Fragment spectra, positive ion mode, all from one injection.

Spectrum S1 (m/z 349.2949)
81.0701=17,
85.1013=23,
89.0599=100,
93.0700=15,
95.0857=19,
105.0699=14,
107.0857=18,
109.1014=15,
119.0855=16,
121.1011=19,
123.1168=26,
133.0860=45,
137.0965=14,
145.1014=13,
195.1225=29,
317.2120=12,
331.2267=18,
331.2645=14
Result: Ion C19H41O5+, likely [M+H]+ of C19H40O5; structure open. Estimated probability 0.92. Retention 10.6 min.
Assigned peaks: m/z 81.0701 C6H9+; m/z 85.1013 C6H13+; m/z 93.0700 C7H9+; m/z 95.0857 C7H11+; m/z 105.0699 C8H9+; m/z 107.0857 C8H11+; m/z 109.1014 C8H13+; m/z 119.0855 C9H11+; m/z 121.1011 C9H13+; m/z 123.1168 C9H15+; m/z 137.0965 C9H13O+; m/z 145.1014 C11H13+; m/z 195.1225 C8H19O5+
Chance of each structure for C19H40O5 [M+H]+: 2-[2-[2-(2-undecoxyethoxy)ethoxy]ethoxy]ethanol, CCCCCCCCCCCOCCOCCOCCOCCO, p=54%; 2-[2-[2-[2-(3-methyldecoxy)ethoxy]ethoxy]ethoxy]ethanol, CCCCCCCC(C)CCOCCOCCOCCOCCO, p=5%; not listed, p=41%

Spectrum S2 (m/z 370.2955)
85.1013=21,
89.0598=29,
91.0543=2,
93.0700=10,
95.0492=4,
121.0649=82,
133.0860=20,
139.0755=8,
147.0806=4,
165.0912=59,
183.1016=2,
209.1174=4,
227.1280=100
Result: Ion C21H40NO4+, likely [M+NH4]+ of C21H36O4; structure open. Estimated probability 0.99. Retention 10.6 min.
Assigned peaks: m/z 85.1013 C6H13+; m/z 93.0700 C7H9+; m/z 95.0492 C6H7O+; m/z 121.0649 C8H9O+; m/z 139.0755 C8H11O2+; m/z 147.0806 C10H11O+; m/z 165.0912 C10H13O2+; m/z 227.1280 C12H19O4+
Chance of each structure for C21H36O4 [M+NH4]+: CCCCCCC(C)(C)c1ccc(OCCOCCOCCO)cc1, p=29%; not listed, p=71%

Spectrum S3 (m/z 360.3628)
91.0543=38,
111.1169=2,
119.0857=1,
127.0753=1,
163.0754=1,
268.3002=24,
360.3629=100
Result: Ion formula C25H46N+; adduct and structure open. Class: Benzene and substituted derivatives. Estimated probability 1.00. Retention 10.6 min.
Assigned peaks: m/z 91.0543 C7H7+; m/z 111.1169 C8H15+; m/z 268.3002 C18H38N+; m/z 360.3629 C25H46N+ (precursor)

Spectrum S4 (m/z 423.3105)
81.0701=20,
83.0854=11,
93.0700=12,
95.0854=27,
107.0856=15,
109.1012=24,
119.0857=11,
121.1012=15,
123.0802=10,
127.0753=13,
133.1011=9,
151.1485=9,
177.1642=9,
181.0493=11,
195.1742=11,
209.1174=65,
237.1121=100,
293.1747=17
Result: Tentative composition C25H43O5+. Estimated probability 0.81. Retention 10.6 min.
Assigned peaks: m/z 81.0701 C6H9+; m/z 83.0854 C6H11+; m/z 93.0700 C7H9+; m/z 95.0854 C7H11+; m/z 107.0856 C8H11+; m/z 109.1012 C8H13+; m/z 119.0857 C9H11+; m/z 121.1012 C9H13+; m/z 123.0802 C8H11O+; m/z 127.0753 C7H11O2+; m/z 133.1011 C10H13+; m/z 151.1485 C11H19+; m/z 177.1642 C13H21+; m/z 181.0493 C9H9O4+; m/z 195.1742 C13H23O+; m/z 209.1174 C12H17O3+; m/z 237.1121 C13H17O4+; m/z 293.1747 C17H25O4+

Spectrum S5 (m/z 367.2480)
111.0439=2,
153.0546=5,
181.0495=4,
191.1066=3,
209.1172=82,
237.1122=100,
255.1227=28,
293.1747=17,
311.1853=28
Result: Tentative composition C21H35O5+. Estimated probability 0.87. Retention 10.6 min.
Assigned peaks: m/z 153.0546 C8H9O3+; m/z 209.1172 C12H17O3+; m/z 237.1122 C13H17O4+; m/z 255.1227 C13H19O5+; m/z 293.1747 C17H25O4+; m/z 311.1853 C17H27O5+

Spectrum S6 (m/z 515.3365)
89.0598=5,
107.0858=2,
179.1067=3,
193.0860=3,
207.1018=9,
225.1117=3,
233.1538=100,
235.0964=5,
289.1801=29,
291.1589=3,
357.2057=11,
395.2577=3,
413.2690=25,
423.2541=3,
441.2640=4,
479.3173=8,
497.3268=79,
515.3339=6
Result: Ion formula C31H47O6+; adduct and structure open. Estimated probability 1.00. Retention 10.7 min.
Assigned peaks: m/z 207.1018 C12H15O3+; m/z 233.1538 C15H21O2+; m/z 235.0964 C13H15O4+; m/z 289.1801 C18H25O3+; m/z 357.2057 C22H29O4+; m/z 413.2690 C26H37O4+; m/z 441.2640 C27H37O5+; m/z 479.3173 C31H43O4+; m/z 497.3268 C31H45O5+; m/z 515.3339 C31H47O6+ (precursor)

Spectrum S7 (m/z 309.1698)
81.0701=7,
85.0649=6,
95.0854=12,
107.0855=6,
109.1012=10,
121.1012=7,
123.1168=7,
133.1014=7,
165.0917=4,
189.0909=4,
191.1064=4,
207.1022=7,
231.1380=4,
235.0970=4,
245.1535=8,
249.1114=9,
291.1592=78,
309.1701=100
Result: Ion formula C17H25O5+; adduct and structure open. Estimated probability 1.00. Retention 10.7 min.
Assigned peaks: m/z 81.0701 C6H9+; m/z 85.0649 C5H9O+; m/z 95.0854 C7H11+; m/z 107.0855 C8H11+; m/z 109.1012 C8H13+; m/z 121.1012 C9H13+; m/z 123.1168 C9H15+; m/z 133.1014 C10H13+; m/z 165.0917 C10H13O2+; m/z 189.0909 C12H13O2+; m/z 191.1064 C12H15O2+; m/z 207.1022 C12H15O3+; m/z 231.1380 C15H19O2+; m/z 235.0970 C13H15O4+; m/z 245.1535 C16H21O2+; m/z 249.1114 C14H17O4+; m/z 291.1592 C17H23O4+; m/z 309.1701 C17H25O5+ (precursor)

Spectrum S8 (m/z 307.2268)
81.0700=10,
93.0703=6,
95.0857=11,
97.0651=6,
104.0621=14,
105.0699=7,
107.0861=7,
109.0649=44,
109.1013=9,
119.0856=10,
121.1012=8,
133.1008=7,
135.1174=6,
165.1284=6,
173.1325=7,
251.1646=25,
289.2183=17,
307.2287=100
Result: Ion formula C19H31O3+; adduct and structure open. Estimated probability 1.00. Retention 10.7 min.
Assigned peaks: m/z 81.0700 C6H9+; m/z 93.0703 C7H9+; m/z 95.0857 C7H11+; m/z 97.0651 C6H9O+; m/z 104.0621 C8H8+•; m/z 105.0699 C8H9+; m/z 107.0861 C8H11+; m/z 109.0649 C7H9O+; m/z 109.1013 C8H13+; m/z 119.0856 C9H11+; m/z 121.1012 C9H13+; m/z 133.1008 C10H13+; m/z 135.1174 C10H15+; m/z 165.1284 C11H17O+; m/z 173.1325 C13H17+; m/z 251.1646 C15H23O3+; m/z 307.2287 C19H31O3+ (precursor)

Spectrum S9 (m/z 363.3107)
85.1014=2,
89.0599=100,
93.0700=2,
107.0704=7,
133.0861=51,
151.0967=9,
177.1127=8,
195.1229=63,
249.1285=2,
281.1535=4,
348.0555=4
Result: Ion C20H43O5+, likely [M+H]+ of C20H42O5; structure open. Estimated probability 0.97. Retention 10.7 min.
Assigned peaks: m/z 107.0704 C4H11O3+; m/z 151.0967 C6H15O4+; m/z 195.1229 C8H19O5+
Chance of each structure for C20H42O5 [M+H]+: 3,6,9,12-Tetraoxatetracosan-1-ol, CCCCCCCCCCCCOCCOCCOCCOCCO, p=30%; 2-[2-[2-(2-dodecan-2-yloxyethoxy)ethoxy]ethoxy]ethanol, CCCCCCCCCCC(C)OCCOCCOCCOCCO, p=8%; not listed, p=62%

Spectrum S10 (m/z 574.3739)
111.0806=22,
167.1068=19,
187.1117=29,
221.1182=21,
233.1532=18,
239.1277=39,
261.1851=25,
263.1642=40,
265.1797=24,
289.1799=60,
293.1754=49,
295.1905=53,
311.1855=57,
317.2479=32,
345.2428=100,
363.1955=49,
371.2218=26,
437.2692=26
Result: Ion C33H52NO7+, likely [M+NH4]+ of C33H48O7; structure open. Estimated probability 0.95. Retention 10.7 min.
Assigned peaks: m/z 111.0806 C7H11O+; m/z 167.1068 C10H15O2+; m/z 187.1117 C13H15O+; m/z 221.1182 C13H17O3+; m/z 233.1532 C15H21O2+; m/z 239.1277 C13H19O4+; m/z 261.1851 C17H25O2+; m/z 263.1642 C16H23O3+; m/z 265.1797 C16H25O3+; m/z 289.1799 C18H25O3+; m/z 293.1754 C17H25O4+; m/z 295.1905 C17H27O4+; m/z 311.1855 C17H27O5+; m/z 317.2479 C21H33O2+; m/z 345.2428 C22H33O3+; m/z 371.2218 C23H31O4+

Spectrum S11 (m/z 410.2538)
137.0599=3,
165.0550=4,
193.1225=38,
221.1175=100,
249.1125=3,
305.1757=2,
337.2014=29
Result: Ion formula C22H36NO6+; adduct and structure open. Estimated probability 0.97. Retention 10.7 min.
Assigned peaks: m/z 165.0550 C9H9O3+; m/z 193.1225 C12H17O2+; m/z 221.1175 C13H17O3+; m/z 337.2014 C19H29O5+

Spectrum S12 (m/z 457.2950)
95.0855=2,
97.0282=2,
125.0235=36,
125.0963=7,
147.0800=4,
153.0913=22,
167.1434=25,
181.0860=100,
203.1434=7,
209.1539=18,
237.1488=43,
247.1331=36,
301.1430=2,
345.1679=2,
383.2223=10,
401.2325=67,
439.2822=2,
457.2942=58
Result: Ion formula C28H41O5+; adduct and structure open. Estimated probability 0.97. Retention 10.8 min.
Assigned peaks: m/z 125.0235 C6H5O3+; m/z 125.0963 C8H13O+; m/z 147.0800 C10H11O+; m/z 153.0913 C9H13O2+; m/z 167.1434 C11H19O+; m/z 181.0860 C10H13O3+; m/z 203.1434 C14H19O+; m/z 209.1539 C13H21O2+; m/z 237.1488 C14H21O3+; m/z 247.1331 C15H19O3+; m/z 383.2223 C24H31O4+; m/z 401.2325 C24H33O5+; m/z 457.2942 C28H41O5+ (precursor)

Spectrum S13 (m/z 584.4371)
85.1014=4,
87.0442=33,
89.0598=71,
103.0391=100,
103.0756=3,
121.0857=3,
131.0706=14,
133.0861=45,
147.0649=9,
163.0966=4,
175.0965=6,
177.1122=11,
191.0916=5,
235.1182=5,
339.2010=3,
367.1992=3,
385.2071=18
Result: Ion C29H62NO10+, likely [M+NH4]+ of C29H58O10; structure open. Class: Carboxylic acids and derivatives. Estimated probability 0.99. Retention 10.8 min.
Assigned peaks: m/z 87.0442 C4H7O2+; m/z 89.0598 C4H9O2+; m/z 103.0391 C4H7O3+; m/z 131.0706 C6H11O3+; m/z 133.0861 C6H13O3+; m/z 147.0649 C6H11O4+; m/z 175.0965 C8H15O4+; m/z 177.1122 C8H17O4+; m/z 191.0916 C8H15O5+; m/z 235.1182 C10H19O6+; m/z 385.2071 C16H33O10+
Chance of each structure for C29H58O10 [M+NH4]+: CCCCCCCCCCCCCOCCOCCOCCOCCOCCOCCOCCOCC(=O)O, p=24%; not listed, p=76%

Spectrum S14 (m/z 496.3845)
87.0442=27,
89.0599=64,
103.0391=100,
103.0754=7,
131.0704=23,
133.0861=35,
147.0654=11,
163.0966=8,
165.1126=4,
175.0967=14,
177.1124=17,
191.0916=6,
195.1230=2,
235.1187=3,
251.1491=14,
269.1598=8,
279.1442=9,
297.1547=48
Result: Ion C25H54NO8+, likely [M+NH4]+ of C25H50O8; structure open. Estimated probability 0.92. Retention 10.9 min.
Assigned peaks: m/z 87.0442 C4H7O2+; m/z 89.0599 C4H9O2+; m/z 103.0391 C4H7O3+; m/z 103.0754 C5H11O2+; m/z 131.0704 C6H11O3+; m/z 133.0861 C6H13O3+; m/z 147.0654 C6H11O4+; m/z 163.0966 C7H15O4+; m/z 175.0967 C8H15O4+; m/z 177.1124 C8H17O4+; m/z 191.0916 C8H15O5+; m/z 251.1491 C11H23O6+; m/z 269.1598 C11H25O7+; m/z 297.1547 C12H25O8+

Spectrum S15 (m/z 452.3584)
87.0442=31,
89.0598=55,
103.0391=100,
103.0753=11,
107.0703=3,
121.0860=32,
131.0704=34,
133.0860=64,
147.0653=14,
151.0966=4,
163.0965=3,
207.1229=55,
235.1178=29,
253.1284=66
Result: Ion C23H50NO7+, likely [M+NH4]+ of C23H46O7; structure open. Estimated probability 0.94. Retention 10.9 min.
Assigned peaks: m/z 87.0442 C4H7O2+; m/z 89.0598 C4H9O2+; m/z 103.0391 C4H7O3+; m/z 103.0753 C5H11O2+; m/z 121.0860 C5H13O3+; m/z 131.0704 C6H11O3+; m/z 133.0860 C6H13O3+; m/z 147.0653 C6H11O4+; m/z 151.0966 C6H15O4+; m/z 207.1229 C9H19O5+; m/z 235.1178 C10H19O6+; m/z 253.1284 C10H21O7+

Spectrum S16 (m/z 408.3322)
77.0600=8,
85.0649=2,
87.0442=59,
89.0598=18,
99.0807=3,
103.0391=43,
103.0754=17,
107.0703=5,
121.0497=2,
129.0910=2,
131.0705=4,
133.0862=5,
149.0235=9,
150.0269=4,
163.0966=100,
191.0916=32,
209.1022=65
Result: Ion C21H46NO6+, likely [M+NH4]+ of C21H42O6; structure open. Estimated probability 0.92. Retention 10.9 min.
Assigned peaks: m/z 77.0600 C3H9O2+; m/z 87.0442 C4H7O2+; m/z 103.0391 C4H7O3+; m/z 103.0754 C5H11O2+; m/z 107.0703 C4H11O3+; m/z 131.0705 C6H11O3+; m/z 163.0966 C7H15O4+; m/z 191.0916 C8H15O5+; m/z 209.1022 C8H17O6+
Chance of each structure for C21H42O6 [M+NH4]+: 2-[2-[2-(2-tridecoxyethoxy)ethoxy]ethoxy]acetic acid, CCCCCCCCCCCCCOCCOCCOCCOCC(=O)O, p=30%; not listed, p=70%

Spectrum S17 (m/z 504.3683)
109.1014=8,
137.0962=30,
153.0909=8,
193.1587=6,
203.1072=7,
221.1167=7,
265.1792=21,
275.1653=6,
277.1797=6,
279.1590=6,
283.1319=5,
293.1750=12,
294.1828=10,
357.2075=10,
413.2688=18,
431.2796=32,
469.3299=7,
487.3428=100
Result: Tentative composition C30H50NO5+. Estimated probability 0.87. Retention 10.9 min.
Assigned peaks: m/z 109.1014 C8H13+; m/z 137.0962 C9H13O+; m/z 153.0909 C9H13O2+; m/z 193.1587 C13H21O+; m/z 203.1072 C13H15O2+; m/z 221.1167 C13H17O3+; m/z 265.1792 C16H25O3+; m/z 275.1653 C17H23O3+; m/z 277.1797 C17H25O3+; m/z 279.1590 C16H23O4+; m/z 293.1750 C17H25O4+; m/z 431.2796 C26H39O5+; m/z 487.3428 C30H47O5+

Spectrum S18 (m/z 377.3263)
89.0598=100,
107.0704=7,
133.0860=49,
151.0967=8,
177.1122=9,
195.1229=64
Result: Ion C21H45O5+, likely [M+H]+ of C21H44O5; structure open. Estimated probability 0.98. Retention 10.9 min.
Assigned peaks: m/z 107.0704 C4H11O3+; m/z 151.0967 C6H15O4+; m/z 195.1229 C8H19O5+
Chance of each structure for C21H44O5 [M+H]+: 2-[2-[2-(2-tridecoxyethoxy)ethoxy]ethoxy]ethanol, CCCCCCCCCCCCCOCCOCCOCCOCCO, p=46%; 2-[2-[2-[2-(11-methyldodecoxy)ethoxy]ethoxy]ethoxy]ethanol, CC(C)CCCCCCCCCCOCCOCCOCCOCCO, p=3%; not listed, p=51%

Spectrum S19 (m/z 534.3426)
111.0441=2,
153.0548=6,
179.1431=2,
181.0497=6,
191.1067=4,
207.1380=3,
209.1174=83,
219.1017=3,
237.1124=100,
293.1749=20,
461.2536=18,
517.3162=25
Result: Ion C30H48NO7+, likely [M+NH4]+ of C30H44O7; structure open. Estimated probability 0.93. Retention 11.0 min.
Assigned peaks: m/z 153.0548 C8H9O3+; m/z 181.0497 C9H9O4+; m/z 191.1067 C12H15O2+; m/z 209.1174 C12H17O3+; m/z 237.1124 C13H17O4+; m/z 293.1749 C17H25O4+; m/z 461.2536 C26H37O7+; m/z 517.3162 C30H45O7+

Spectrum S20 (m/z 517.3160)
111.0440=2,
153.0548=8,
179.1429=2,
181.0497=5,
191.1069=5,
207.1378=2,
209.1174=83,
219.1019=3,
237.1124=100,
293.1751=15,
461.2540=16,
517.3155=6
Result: Ion formula C30H45O7+; adduct and structure open. Estimated probability 0.99. May be an in-source fragment of S19. Retention 11.0 min.
Assigned peaks: m/z 153.0548 C8H9O3+; m/z 181.0497 C9H9O4+; m/z 191.1069 C12H15O2+; m/z 209.1174 C12H17O3+; m/z 237.1124 C13H17O4+; m/z 293.1751 C17H25O4+; m/z 461.2540 C26H37O7+; m/z 517.3155 C30H45O7+ (precursor)

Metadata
Source given for the study: Ocean Environmental Samples
Acquired on: Q Exactive
Method: Q Exactive LC-MS
Data set: 220420 PlumesBlooms EnvMetabOrbi
Tags: Ocean
MassIVE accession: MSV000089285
